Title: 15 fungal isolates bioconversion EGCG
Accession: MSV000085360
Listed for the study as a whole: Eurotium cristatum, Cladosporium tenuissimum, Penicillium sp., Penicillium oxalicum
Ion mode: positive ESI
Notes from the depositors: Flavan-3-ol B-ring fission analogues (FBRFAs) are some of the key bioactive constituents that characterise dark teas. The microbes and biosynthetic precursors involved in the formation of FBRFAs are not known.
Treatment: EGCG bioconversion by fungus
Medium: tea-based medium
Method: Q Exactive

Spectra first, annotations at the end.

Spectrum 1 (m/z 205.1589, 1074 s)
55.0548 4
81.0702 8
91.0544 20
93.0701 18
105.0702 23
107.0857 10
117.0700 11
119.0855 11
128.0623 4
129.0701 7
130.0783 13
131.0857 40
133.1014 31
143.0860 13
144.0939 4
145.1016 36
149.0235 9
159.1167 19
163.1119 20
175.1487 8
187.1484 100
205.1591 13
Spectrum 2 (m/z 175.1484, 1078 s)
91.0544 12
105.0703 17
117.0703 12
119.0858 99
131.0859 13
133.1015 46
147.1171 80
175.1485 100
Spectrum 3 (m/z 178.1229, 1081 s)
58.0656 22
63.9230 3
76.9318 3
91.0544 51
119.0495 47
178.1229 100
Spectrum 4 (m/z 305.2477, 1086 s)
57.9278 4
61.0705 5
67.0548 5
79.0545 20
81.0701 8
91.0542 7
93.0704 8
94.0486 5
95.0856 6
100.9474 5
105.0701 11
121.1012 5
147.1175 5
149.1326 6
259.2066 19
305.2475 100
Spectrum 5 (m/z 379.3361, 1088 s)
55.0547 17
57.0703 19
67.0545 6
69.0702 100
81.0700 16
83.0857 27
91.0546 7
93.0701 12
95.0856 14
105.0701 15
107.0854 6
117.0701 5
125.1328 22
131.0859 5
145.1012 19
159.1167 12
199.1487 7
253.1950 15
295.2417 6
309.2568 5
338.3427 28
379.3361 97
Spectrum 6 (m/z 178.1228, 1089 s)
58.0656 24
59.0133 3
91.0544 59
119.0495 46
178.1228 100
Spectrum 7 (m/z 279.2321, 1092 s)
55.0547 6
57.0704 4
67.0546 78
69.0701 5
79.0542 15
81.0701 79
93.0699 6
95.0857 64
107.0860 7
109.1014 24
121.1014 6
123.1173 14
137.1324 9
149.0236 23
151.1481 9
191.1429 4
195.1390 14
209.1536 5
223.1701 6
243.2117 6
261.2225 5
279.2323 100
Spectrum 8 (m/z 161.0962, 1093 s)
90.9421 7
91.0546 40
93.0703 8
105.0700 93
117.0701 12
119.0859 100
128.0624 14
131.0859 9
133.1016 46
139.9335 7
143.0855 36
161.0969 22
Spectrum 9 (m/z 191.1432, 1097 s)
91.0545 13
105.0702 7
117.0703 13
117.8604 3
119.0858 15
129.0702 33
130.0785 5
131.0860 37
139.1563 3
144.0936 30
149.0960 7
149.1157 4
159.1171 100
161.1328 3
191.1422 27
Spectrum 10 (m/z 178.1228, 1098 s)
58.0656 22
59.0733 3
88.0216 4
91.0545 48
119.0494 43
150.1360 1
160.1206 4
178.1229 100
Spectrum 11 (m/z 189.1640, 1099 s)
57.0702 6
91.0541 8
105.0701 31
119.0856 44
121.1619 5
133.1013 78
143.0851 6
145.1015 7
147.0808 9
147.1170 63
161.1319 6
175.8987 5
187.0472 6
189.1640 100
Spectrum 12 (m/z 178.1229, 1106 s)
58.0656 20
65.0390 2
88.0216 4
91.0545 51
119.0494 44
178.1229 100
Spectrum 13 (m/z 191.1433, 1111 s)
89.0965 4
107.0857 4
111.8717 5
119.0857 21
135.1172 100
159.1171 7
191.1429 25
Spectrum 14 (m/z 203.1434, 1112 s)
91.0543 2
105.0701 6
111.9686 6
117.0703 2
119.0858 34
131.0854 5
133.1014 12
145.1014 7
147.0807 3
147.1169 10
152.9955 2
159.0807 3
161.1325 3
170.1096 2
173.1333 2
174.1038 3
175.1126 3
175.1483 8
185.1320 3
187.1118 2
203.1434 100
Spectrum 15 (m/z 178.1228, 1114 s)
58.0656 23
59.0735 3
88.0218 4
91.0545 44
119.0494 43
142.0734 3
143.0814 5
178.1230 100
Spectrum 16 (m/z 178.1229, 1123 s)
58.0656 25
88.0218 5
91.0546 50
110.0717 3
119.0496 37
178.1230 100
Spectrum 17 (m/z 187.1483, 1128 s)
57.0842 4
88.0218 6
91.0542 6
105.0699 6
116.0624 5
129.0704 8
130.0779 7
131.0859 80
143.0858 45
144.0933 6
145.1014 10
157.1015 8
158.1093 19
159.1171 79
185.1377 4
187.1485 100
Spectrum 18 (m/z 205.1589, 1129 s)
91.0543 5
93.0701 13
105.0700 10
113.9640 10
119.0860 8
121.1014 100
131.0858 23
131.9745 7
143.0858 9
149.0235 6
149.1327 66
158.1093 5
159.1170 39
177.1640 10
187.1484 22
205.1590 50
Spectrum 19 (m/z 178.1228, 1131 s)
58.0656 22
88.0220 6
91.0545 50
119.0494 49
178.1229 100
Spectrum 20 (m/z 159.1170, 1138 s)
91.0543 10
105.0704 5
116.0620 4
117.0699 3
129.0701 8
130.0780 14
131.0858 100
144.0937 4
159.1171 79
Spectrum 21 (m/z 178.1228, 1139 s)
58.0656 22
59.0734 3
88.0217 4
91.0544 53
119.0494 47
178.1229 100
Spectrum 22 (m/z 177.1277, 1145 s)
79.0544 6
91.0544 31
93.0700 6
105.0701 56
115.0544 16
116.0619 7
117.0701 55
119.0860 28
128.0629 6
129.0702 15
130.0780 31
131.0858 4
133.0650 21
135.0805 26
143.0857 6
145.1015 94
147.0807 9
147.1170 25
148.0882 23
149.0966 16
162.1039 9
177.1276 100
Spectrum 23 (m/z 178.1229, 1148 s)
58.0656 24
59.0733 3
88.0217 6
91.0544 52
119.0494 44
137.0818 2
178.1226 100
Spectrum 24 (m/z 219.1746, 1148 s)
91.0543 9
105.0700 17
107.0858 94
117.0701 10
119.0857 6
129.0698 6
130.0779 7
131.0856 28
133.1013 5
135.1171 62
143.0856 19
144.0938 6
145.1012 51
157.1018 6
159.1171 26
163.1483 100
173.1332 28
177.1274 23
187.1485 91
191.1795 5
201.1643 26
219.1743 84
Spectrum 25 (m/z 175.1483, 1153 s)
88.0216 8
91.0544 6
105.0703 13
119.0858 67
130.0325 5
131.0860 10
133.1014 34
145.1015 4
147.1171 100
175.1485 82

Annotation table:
1 (205.1589): Composition C14H21O+; not identified further.
Peaks:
  81.0702 C6H9+
  91.0544 C7H7+
  93.0701 C7H9+
  105.0702 C8H9+
  107.0857 C8H11+
  117.0700 C9H9+
  119.0855 C9H11+
  130.0783 C10H10+•
  131.0857 C10H11+
  133.1014 C10H13+
  143.0860 C11H11+
  145.1016 C11H13+
  159.1167 C12H15+
  163.1119 C11H15O+
  175.1487 C13H19+
  187.1484 C14H19+
  205.1591 C14H21O+ precursor
Possible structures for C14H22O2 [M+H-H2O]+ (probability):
  1-[3-(2-hydroxy-2-methylpropyl)phenyl]-2-methylpropan-2-ol, CC(C)(O)Cc1cccc(CC(C)(C)O)c1 0.06
  1-[4-(2-hydroxy-2-methylpropyl)phenyl]-2-methylpropan-2-ol, CC(C)(O)Cc1ccc(CC(C)(C)O)cc1 0.04
  1-[4-(1-hydroxy-2-methylpropyl)phenyl]-2-methylpropan-1-ol, CC(C)C(O)c1ccc(C(O)C(C)C)cc1 0.03
  none of these 0.87
2 (175.1484): Composition C13H19+; not identified further.
Peaks:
  91.0544 C7H7+
  105.0703 C8H9+
  117.0703 C9H9+
  119.0858 C9H11+
  131.0859 C10H11+
  133.1015 C10H13+
  147.1171 C11H15+
  175.1485 C13H19+ precursor
3 (178.1229): Likely formula C11H15NO ([M+H]+, ion C11H16NO+). Estimated probability 0.94.
Peaks:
  58.0656 C3H8N+
  91.0544 C7H7+
  119.0495 C8H7O+
  178.1229 C11H16NO+ precursor
4 (305.2477): Composition C20H33O2+; not identified further.
Peaks:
  67.0548 C5H7+
  79.0545 C6H7+
  81.0701 C6H9+
  91.0542 C7H7+
  93.0704 C7H9+
  95.0856 C7H11+
  105.0701 C8H9+
  121.1012 C9H13+
  147.1175 C11H15+
  149.1326 C11H17+
  259.2066 C18H27O+
  305.2475 C20H33O2+ precursor
5 (379.3361): Composition C28H43+; not identified further. Likely class: Steroids and steroid derivatives.
Peaks:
  55.0547 C4H7+
  57.0703 C4H9+
  67.0545 C5H7+
  69.0702 C5H9+
  81.0700 C6H9+
  83.0857 C6H11+
  91.0546 C7H7+
  93.0701 C7H9+
  95.0856 C7H11+
  105.0701 C8H9+
  107.0854 C8H11+
  117.0701 C9H9+
  125.1328 C9H17+
  131.0859 C10H11+
  145.1012 C11H13+
  159.1167 C12H15+
  199.1487 C15H19+
  253.1950 C19H25+
  295.2417 C22H31+
  379.3361 C28H43+ precursor
6 (178.1228): Likely formula C11H15NO ([M+H]+, ion C11H16NO+). Estimated probability 0.94.
Peaks:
  58.0656 C3H8N+
  91.0544 C7H7+
  119.0495 C8H7O+
  178.1228 C11H16NO+ precursor
7 (279.2321): Composition C18H31O2+; not identified further. Likely class: Fatty Acyls.
Peaks:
  55.0547 C4H7+
  57.0704 C4H9+
  67.0546 C5H7+
  69.0701 C5H9+
  79.0542 C6H7+
  81.0701 C6H9+
  93.0699 C7H9+
  95.0857 C7H11+
  107.0860 C8H11+
  109.1014 C8H13+
  121.1014 C9H13+
  123.1173 C9H15+
  137.1324 C10H17+
  151.1481 C11H19+
  191.1429 C13H19O+
  195.1390 C12H19O2+
  209.1536 C13H21O2+
  223.1701 C14H23O2+
  243.2117 C18H27+
  261.2225 C18H29O+
  279.2323 C18H31O2+ precursor
8 (161.0962): Composition C11H13O+; not identified further.
Peaks:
  91.0546 C7H7+
  93.0703 C7H9+
  105.0700 C8H9+
  117.0701 C9H9+
  119.0859 C9H11+
  128.0624 C10H8+•
  131.0859 C10H11+
  133.1016 C10H13+
  143.0855 C11H11+
  161.0969 C11H13O+ precursor
9 (191.1432): Composition C13H19O+; not identified further. Likely class: Benzene and substituted derivatives. Estimated probability 1.00.
Peaks:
  91.0545 C7H7+
  105.0702 C8H9+
  117.0703 C9H9+
  119.0858 C9H11+
  129.0702 C10H9+
  131.0860 C10H11+
  144.0936 C11H12+•
  149.0960 C10H13O+
  159.1171 C12H15+
  191.1422 C13H19O+ precursor
10 (178.1228): Composition C11H16NO+; not identified further.
Peaks:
  58.0656 C3H8N+
  91.0545 C7H7+
  119.0494 C8H7O+
  178.1229 C11H16NO+ precursor
Possible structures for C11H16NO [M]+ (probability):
  (3-formylphenyl)methyl-trimethylazanium, C[N+](C)(C)Cc1cccc(C=O)c1 0.18
  (2-formylphenyl)methyl-trimethylazanium, C[N+](C)(C)Cc1ccccc1C=O 0.18
  trimethyl(phenacyl)azanium, C[N+](C)(C)CC(=O)c1ccccc1 0.16
  (4-formylphenyl)methyl-trimethylazanium, C[N+](C)(C)Cc1ccc(C=O)cc1 0.04
  none of these 0.44
11 (189.1640): Composition C14H21+; not identified further.
Peaks:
  57.0702 C4H9+
  91.0541 C7H7+
  105.0701 C8H9+
  119.0856 C9H11+
  133.1013 C10H13+
  145.1015 C11H13+
  147.1170 C11H15+
  161.1319 C12H17+
  189.1640 C14H21+ precursor
12 (178.1229): Composition C11H16NO+; not identified further.
Peaks:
  58.0656 C3H8N+
  91.0545 C7H7+
  119.0494 C8H7O+
  178.1229 C11H16NO+ precursor
Possible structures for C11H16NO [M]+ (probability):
  (3-formylphenyl)methyl-trimethylazanium, C[N+](C)(C)Cc1cccc(C=O)c1 0.18
  (2-formylphenyl)methyl-trimethylazanium, C[N+](C)(C)Cc1ccccc1C=O 0.18
  trimethyl(phenacyl)azanium, C[N+](C)(C)CC(=O)c1ccccc1 0.16
  (4-formylphenyl)methyl-trimethylazanium, C[N+](C)(C)Cc1ccc(C=O)cc1 0.04
  none of these 0.44
13 (191.1433): Composition C13H19O+; not identified further. Estimated probability 1.00.
Peaks:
  89.0965 C5H13O+
  107.0857 C8H11+
  119.0857 C9H11+
  135.1172 C10H15+
  159.1171 C12H15+
  191.1429 C13H19O+ precursor
14 (203.1434): Composition C14H19O+; not identified further. Estimated probability 1.00.
Peaks:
  91.0543 C7H7+
  105.0701 C8H9+
  117.0703 C9H9+
  119.0858 C9H11+
  131.0854 C10H11+
  133.1014 C10H13+
  145.1014 C11H13+
  147.0807 C10H11O+
  147.1169 C11H15+
  159.0807 C11H11O+
  161.1325 C12H17+
  173.1333 C13H17+
  174.1038 C12H14O+•
  175.1126 C12H15O+
  175.1483 C13H19+
  185.1320 C14H17+
  187.1118 C13H15O+
  203.1434 C14H19O+ precursor
15 (178.1228): Composition C11H16NO+; not identified further. Estimated probability 1.00.
Peaks:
  58.0656 C3H8N+
  91.0545 C7H7+
  119.0494 C8H7O+
  178.1230 C11H16NO+ precursor
Possible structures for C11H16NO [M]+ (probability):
  (3-formylphenyl)methyl-trimethylazanium, C[N+](C)(C)Cc1cccc(C=O)c1 0.18
  (2-formylphenyl)methyl-trimethylazanium, C[N+](C)(C)Cc1ccccc1C=O 0.18
  trimethyl(phenacyl)azanium, C[N+](C)(C)CC(=O)c1ccccc1 0.16
  (4-formylphenyl)methyl-trimethylazanium, C[N+](C)(C)Cc1ccc(C=O)cc1 0.04
  none of these 0.44
16 (178.1229): Composition C11H16NO+; not identified further.
Peaks:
  58.0656 C3H8N+
  91.0546 C7H7+
  119.0496 C8H7O+
  178.1230 C11H16NO+ precursor
Possible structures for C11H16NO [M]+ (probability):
  trimethyl(phenacyl)azanium, C[N+](C)(C)CC(=O)c1ccccc1 0.45
  (4-formylphenyl)methyl-trimethylazanium, C[N+](C)(C)Cc1ccc(C=O)cc1 0.07
  trimethyl-(2-oxo-1-phenylethyl)azanium, C[N+](C)(C)C(C=O)c1ccccc1 0.04
  none of these 0.44
17 (187.1483): Composition C14H19+; not identified further. Possibly an in-source product of 18.
Peaks:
  91.0542 C7H7+
  105.0699 C8H9+
  129.0704 C10H9+
  131.0859 C10H11+
  143.0858 C11H11+
  145.1014 C11H13+
  157.1015 C12H13+
  158.1093 C12H14+•
  159.1171 C12H15+
  187.1485 C14H19+ precursor
18 (205.1589): Composition C14H21O+; not identified further. Estimated probability 1.00.
Peaks:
  91.0543 C7H7+
  93.0701 C7H9+
  105.0700 C8H9+
  119.0860 C9H11+
  121.1014 C9H13+
  131.0858 C10H11+
  143.0858 C11H11+
  149.1327 C11H17+
  159.1170 C12H15+
  177.1640 C13H21+
  187.1484 C14H19+
  205.1590 C14H21O+ precursor
19 (178.1228): Composition C11H16NO+; not identified further. Estimated probability 1.00.
Peaks:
  58.0656 C3H8N+
  91.0545 C7H7+
  119.0494 C8H7O+
  178.1229 C11H16NO+ precursor
Possible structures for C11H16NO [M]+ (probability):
  (3-formylphenyl)methyl-trimethylazanium, C[N+](C)(C)Cc1cccc(C=O)c1 0.18
  (2-formylphenyl)methyl-trimethylazanium, C[N+](C)(C)Cc1ccccc1C=O 0.18
  trimethyl(phenacyl)azanium, C[N+](C)(C)CC(=O)c1ccccc1 0.16
  (4-formylphenyl)methyl-trimethylazanium, C[N+](C)(C)Cc1ccc(C=O)cc1 0.04
  none of these 0.44
20 (159.1170): Composition C12H15+; not identified further.
Peaks:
  91.0543 C7H7+
  105.0704 C8H9+
  129.0701 C10H9+
  130.0780 C10H10+•
  131.0858 C10H11+
  159.1171 C12H15+ precursor
21 (178.1228): Composition C11H16NO+; not identified further.
Peaks:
  58.0656 C3H8N+
  91.0544 C7H7+
  119.0494 C8H7O+
  178.1229 C11H16NO+ precursor
Possible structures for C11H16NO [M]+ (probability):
  (3-formylphenyl)methyl-trimethylazanium, C[N+](C)(C)Cc1cccc(C=O)c1 0.18
  (2-formylphenyl)methyl-trimethylazanium, C[N+](C)(C)Cc1ccccc1C=O 0.18
  trimethyl(phenacyl)azanium, C[N+](C)(C)CC(=O)c1ccccc1 0.16
  (4-formylphenyl)methyl-trimethylazanium, C[N+](C)(C)Cc1ccc(C=O)cc1 0.04
  none of these 0.44
22 (177.1277): Composition C12H17O+; not identified further. Estimated probability 1.00. Co-elutes with 24, which gives this ion as a fragment: possibly formed in the source.
Peaks:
  79.0544 C6H7+
  91.0544 C7H7+
  93.0700 C7H9+
  105.0701 C8H9+
  115.0544 C9H7+
  117.0701 C9H9+
  119.0860 C9H11+
  129.0702 C10H9+
  130.0780 C10H10+•
  133.0650 C9H9O+
  135.0805 C9H11O+
  143.0857 C11H11+
  145.1015 C11H13+
  147.0807 C10H11O+
  147.1170 C11H15+
  148.0882 C10H12O+•
  149.0966 C10H13O+
  177.1276 C12H17O+ precursor
23 (178.1229): Composition C11H16NO+; not identified further. Estimated probability 1.00.
Peaks:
  58.0656 C3H8N+
  91.0544 C7H7+
  119.0494 C8H7O+
  178.1226 C11H16NO+ precursor
Possible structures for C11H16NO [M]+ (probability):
  trimethyl(phenacyl)azanium, C[N+](C)(C)CC(=O)c1ccccc1 0.45
  (4-formylphenyl)methyl-trimethylazanium, C[N+](C)(C)Cc1ccc(C=O)cc1 0.07
  trimethyl-(2-oxo-1-phenylethyl)azanium, C[N+](C)(C)C(C=O)c1ccccc1 0.04
  none of these 0.44
24 (219.1746): Composition C15H23O+; not identified further. Estimated probability 1.00.
Peaks:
  91.0543 C7H7+
  105.0700 C8H9+
  107.0858 C8H11+
  117.0701 C9H9+
  119.0857 C9H11+
  131.0856 C10H11+
  133.1013 C10H13+
  135.1171 C10H15+
  145.1012 C11H13+
  157.1018 C12H13+
  159.1171 C12H15+
  163.1483 C12H19+
  173.1332 C13H17+
  177.1274 C12H17O+
  187.1485 C14H19+
  191.1795 C14H23+
  201.1643 C15H21+
  219.1743 C15H23O+ precursor
25 (175.1483): Composition C13H19+; not identified further.
Peaks:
  91.0544 C7H7+
  105.0703 C8H9+
  119.0858 C9H11+
  131.0860 C10H11+
  133.1014 C10H13+
  145.1015 C11H13+
  147.1171 C11H15+
  175.1485 C13H19+ precursor
